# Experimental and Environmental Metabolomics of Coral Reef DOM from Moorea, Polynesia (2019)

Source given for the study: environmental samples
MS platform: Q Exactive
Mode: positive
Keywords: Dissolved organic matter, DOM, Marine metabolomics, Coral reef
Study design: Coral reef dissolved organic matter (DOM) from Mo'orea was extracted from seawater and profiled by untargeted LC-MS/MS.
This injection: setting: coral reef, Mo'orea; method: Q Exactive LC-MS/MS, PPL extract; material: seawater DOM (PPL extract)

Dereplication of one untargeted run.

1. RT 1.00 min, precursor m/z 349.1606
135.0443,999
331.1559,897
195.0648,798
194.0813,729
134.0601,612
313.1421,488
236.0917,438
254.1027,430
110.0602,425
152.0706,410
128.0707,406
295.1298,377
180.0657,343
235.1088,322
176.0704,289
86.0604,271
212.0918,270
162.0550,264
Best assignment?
C14H25N2O8+; most likely C14H24N2O8 as [M+H]+. No structure assigned. Estimated probability 0.90.
Assigned peaks: m/z 86.0604 C4H8NO+; m/z 110.0602 C6H8NO+; m/z 128.0707 C6H10NO2+; m/z 134.0601 C8H8NO+; m/z 135.0443 C8H7O2+; m/z 152.0706 C8H10NO2+; m/z 162.0550 C9H8NO2+; m/z 176.0704 C10H10NO2+; m/z 180.0657 C9H10NO3+; m/z 212.0918 C10H14NO4+; m/z 235.1088 C12H15N2O3+; m/z 236.0917 C12H14NO4+; m/z 254.1027 C12H16NO5+ loss of C2H9NO3; m/z 295.1298 C14H19N2O5+ loss of 3 H2O

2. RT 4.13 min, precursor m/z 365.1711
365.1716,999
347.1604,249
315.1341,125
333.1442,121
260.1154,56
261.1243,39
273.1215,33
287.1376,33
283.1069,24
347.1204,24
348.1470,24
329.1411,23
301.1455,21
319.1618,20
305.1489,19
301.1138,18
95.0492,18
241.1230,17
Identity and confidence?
C18H25N2O6+; most likely C18H24N2O6 as [M+H]+. No structure assigned. Estimated probability 0.85.
Assigned peaks: m/z 95.0492 C6H7O+; m/z 241.1230 C16H17O2+; m/z 260.1154 C14H16N2O3+•; m/z 261.1243 C14H17N2O3+; m/z 273.1215 C12H19NO6+•; m/z 287.1376 C13H21NO6+•; m/z 315.1341 C17H19N2O4+ loss of CH6O2; m/z 333.1442 C17H21N2O5+ loss of CH4O; m/z 347.1604 C18H23N2O5+ loss of H2O; m/z 365.1716 C18H25N2O6+ (precursor)

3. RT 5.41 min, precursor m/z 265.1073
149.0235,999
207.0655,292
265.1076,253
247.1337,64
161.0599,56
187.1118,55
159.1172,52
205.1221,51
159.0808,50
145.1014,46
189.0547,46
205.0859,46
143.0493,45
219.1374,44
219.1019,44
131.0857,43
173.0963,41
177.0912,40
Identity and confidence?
The ion is C14H17O5+. Estimated probability 1.00.
Assigned peaks: m/z 131.0857 C10H11+; m/z 143.0493 C10H7O+; m/z 145.1014 C11H13+; m/z 149.0235 C8H5O3+; m/z 159.0808 C11H11O+; m/z 159.1172 C12H15+; m/z 161.0599 C10H9O2+; m/z 173.0963 C12H13O+ loss of C2H4O4; m/z 177.0912 C11H13O2+ loss of C3H4O3; m/z 187.1118 C13H15O+ loss of CH2O4; m/z 189.0547 C11H9O3+ loss of C3H8O2; m/z 205.0859 C12H13O3+ loss of C2H4O2; m/z 207.0655 C11H11O4+ loss of C3H6O; m/z 219.1019 C13H15O3+ loss of CH2O2; m/z 265.1076 C14H17O5+ (precursor)

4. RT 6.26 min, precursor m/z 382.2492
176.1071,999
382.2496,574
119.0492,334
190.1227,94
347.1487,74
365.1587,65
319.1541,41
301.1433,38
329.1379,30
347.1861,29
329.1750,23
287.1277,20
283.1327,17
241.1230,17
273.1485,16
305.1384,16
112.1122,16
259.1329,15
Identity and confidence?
C23H32N3O2+; most likely C23H31N3O2 as [M+H]+. No structure assigned. Likely class: Benzene and substituted derivatives. Estimated probability 0.99.
Assigned peaks: m/z 119.0492 C8H7O+; m/z 176.1071 C11H14NO+; m/z 190.1227 C12H16NO+; m/z 382.2496 C23H32N3O2+ (precursor)

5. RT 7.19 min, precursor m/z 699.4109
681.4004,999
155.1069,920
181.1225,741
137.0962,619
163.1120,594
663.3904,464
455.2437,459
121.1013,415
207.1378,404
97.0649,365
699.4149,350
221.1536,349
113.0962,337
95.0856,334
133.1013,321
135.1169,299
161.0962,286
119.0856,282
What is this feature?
Best ion formula, uncertain: C40H59O10+. Estimated probability 0.89.
Assigned peaks: m/z 95.0856 C7H11+; m/z 97.0649 C6H9O+; m/z 113.0962 C7H13O+; m/z 119.0856 C9H11+; m/z 121.1013 C9H13+; m/z 133.1013 C10H13+; m/z 135.1169 C10H15+; m/z 137.0962 C9H13O+; m/z 155.1069 C9H15O2+; m/z 161.0962 C11H13O+; m/z 163.1120 C11H15O+; m/z 181.1225 C11H17O2+; m/z 207.1378 C13H19O2+; m/z 221.1536 C14H21O2+; m/z 455.2437 C27H35O6+; m/z 663.3904 C40H55O8+ loss of 2 H2O; m/z 681.4004 C40H57O9+ loss of H2O; m/z 699.4149 C40H59O10+ (precursor)

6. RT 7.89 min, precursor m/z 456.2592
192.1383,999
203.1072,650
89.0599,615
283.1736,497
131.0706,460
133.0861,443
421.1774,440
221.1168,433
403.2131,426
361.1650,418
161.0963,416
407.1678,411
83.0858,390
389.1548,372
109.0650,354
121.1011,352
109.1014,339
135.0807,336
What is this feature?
The ion is C23H38NO8+. Estimated probability 0.97.
Assigned peaks: m/z 83.0858 C6H11+; m/z 89.0599 C4H9O2+; m/z 109.0650 C7H9O+; m/z 109.1014 C8H13+; m/z 121.1011 C9H13+; m/z 131.0706 C6H11O3+; m/z 133.0861 C6H13O3+; m/z 135.0807 C9H11O+; m/z 161.0963 C11H13O+; m/z 192.1383 C12H18NO+; m/z 203.1072 C13H15O2+; m/z 221.1168 C13H17O3+; m/z 361.1650 C20H25O6+ loss of C3H13NO2; m/z 403.2131 C23H31O6+ loss of 2 H2O + NH3

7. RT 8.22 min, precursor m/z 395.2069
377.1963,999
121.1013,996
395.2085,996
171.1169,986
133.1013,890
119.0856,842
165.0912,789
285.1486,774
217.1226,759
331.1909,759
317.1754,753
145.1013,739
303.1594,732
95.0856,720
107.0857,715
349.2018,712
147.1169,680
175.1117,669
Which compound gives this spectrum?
The ion is C21H31O7+. Estimated probability 0.99.
Assigned peaks: m/z 95.0856 C7H11+; m/z 107.0857 C8H11+; m/z 119.0856 C9H11+; m/z 121.1013 C9H13+; m/z 133.1013 C10H13+; m/z 145.1013 C11H13+; m/z 147.1169 C11H15+; m/z 165.0912 C10H13O2+; m/z 171.1169 C13H15+; m/z 175.1117 C12H15O+; m/z 217.1226 C14H17O2+; m/z 285.1486 C18H21O3+; m/z 303.1594 C18H23O4+ loss of C3H8O3; m/z 317.1754 C19H25O4+ loss of C2H6O3; m/z 331.1909 C20H27O4+ loss of CH2O2 + H2O; m/z 349.2018 C20H29O5+ loss of CH2O2; m/z 377.1963 C21H29O6+ loss of H2O; m/z 395.2085 C21H31O7+ (precursor)

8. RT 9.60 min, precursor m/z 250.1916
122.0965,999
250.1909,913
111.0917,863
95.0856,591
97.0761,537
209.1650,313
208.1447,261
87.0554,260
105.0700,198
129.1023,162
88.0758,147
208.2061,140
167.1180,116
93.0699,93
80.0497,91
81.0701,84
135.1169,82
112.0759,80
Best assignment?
Best formula C14H23N3O as [M+H]+; not identified further.
Assigned peaks: m/z 80.0497 C5H6N+; m/z 81.0701 C6H9+; m/z 87.0554 C3H7N2O+; m/z 88.0758 C4H10NO+; m/z 93.0699 C7H9+; m/z 95.0856 C7H11+; m/z 97.0761 C5H9N2+; m/z 105.0700 C8H9+; m/z 111.0917 C6H11N2+; m/z 112.0759 C6H10NO+; m/z 122.0965 C8H12N+; m/z 129.1023 C6H13N2O+; m/z 135.1169 C10H15+; m/z 167.1180 C9H15N2O+ loss of C5H9N; m/z 208.1447 C11H18N3O+ loss of C3H6; m/z 209.1650 C12H21N2O+ loss of C2H3N; m/z 250.1909 C14H24N3O+ (precursor)

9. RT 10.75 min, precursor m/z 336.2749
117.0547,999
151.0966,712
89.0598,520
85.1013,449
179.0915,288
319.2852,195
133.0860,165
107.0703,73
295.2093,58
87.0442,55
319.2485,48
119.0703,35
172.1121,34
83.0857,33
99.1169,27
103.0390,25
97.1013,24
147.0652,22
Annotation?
C17H38NO5+; most likely C17H34O5 as [M+NH4]+. No structure assigned. Estimated probability 0.97.
Assigned peaks: m/z 85.1013 C6H13+; m/z 87.0442 C4H7O2+; m/z 107.0703 C4H11O3+; m/z 117.0547 C5H9O3+; m/z 151.0966 C6H15O4+; m/z 179.0915 C7H15O5+; m/z 319.2485 C17H35O5+ loss of NH3
Candidates for C17H34O5 [M+NH4]+, with the chance of each: methyl 2-[2-(2-decoxyethoxy)ethoxy]acetate, CCCCCCCCCCOCCOCCOCC(=O)OC 0.22; something else 0.78

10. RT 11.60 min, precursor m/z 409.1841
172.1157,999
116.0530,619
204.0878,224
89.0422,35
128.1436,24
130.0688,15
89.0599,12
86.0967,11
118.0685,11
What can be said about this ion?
Unknown.

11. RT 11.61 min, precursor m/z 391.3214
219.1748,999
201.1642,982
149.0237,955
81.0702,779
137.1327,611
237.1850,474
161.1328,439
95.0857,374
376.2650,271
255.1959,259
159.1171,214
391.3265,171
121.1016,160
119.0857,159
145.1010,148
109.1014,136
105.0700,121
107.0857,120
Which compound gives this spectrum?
The ion is C25H43O3+. Estimated probability 0.97.
Assigned peaks: m/z 81.0702 C6H9+; m/z 95.0857 C7H11+; m/z 105.0700 C8H9+; m/z 107.0857 C8H11+; m/z 109.1014 C8H13+; m/z 119.0857 C9H11+; m/z 121.1016 C9H13+; m/z 137.1327 C10H17+; m/z 145.1010 C11H13+; m/z 159.1171 C12H15+; m/z 161.1328 C12H17+; m/z 201.1642 C15H21+; m/z 219.1748 C15H23O+; m/z 237.1850 C15H25O2+; m/z 255.1959 C15H27O3+

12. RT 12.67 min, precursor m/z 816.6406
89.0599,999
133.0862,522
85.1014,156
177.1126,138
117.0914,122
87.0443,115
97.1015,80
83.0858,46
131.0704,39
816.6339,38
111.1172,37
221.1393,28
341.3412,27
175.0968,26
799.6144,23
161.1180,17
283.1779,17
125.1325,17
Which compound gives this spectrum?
C42H90NO13+; most likely C42H86O13 as [M+NH4]+. No structure assigned. Estimated probability 0.97.
Assigned peaks: m/z 83.0858 C6H11+; m/z 85.1014 C6H13+; m/z 87.0443 C4H7O2+; m/z 89.0599 C4H9O2+; m/z 97.1015 C7H13+; m/z 117.0914 C6H13O2+; m/z 133.0862 C6H13O3+; m/z 177.1126 C8H17O4+; m/z 816.6339 C42H90NO13+ (precursor)
Candidates for C42H86O13 [M+NH4]+, with the chance of each: CCCCCCCCCCCCCCCCCCOCCOCCOCCOCCOCCOCCOCCOCCOCCOCCOCCOCCO 0.30; something else 0.70
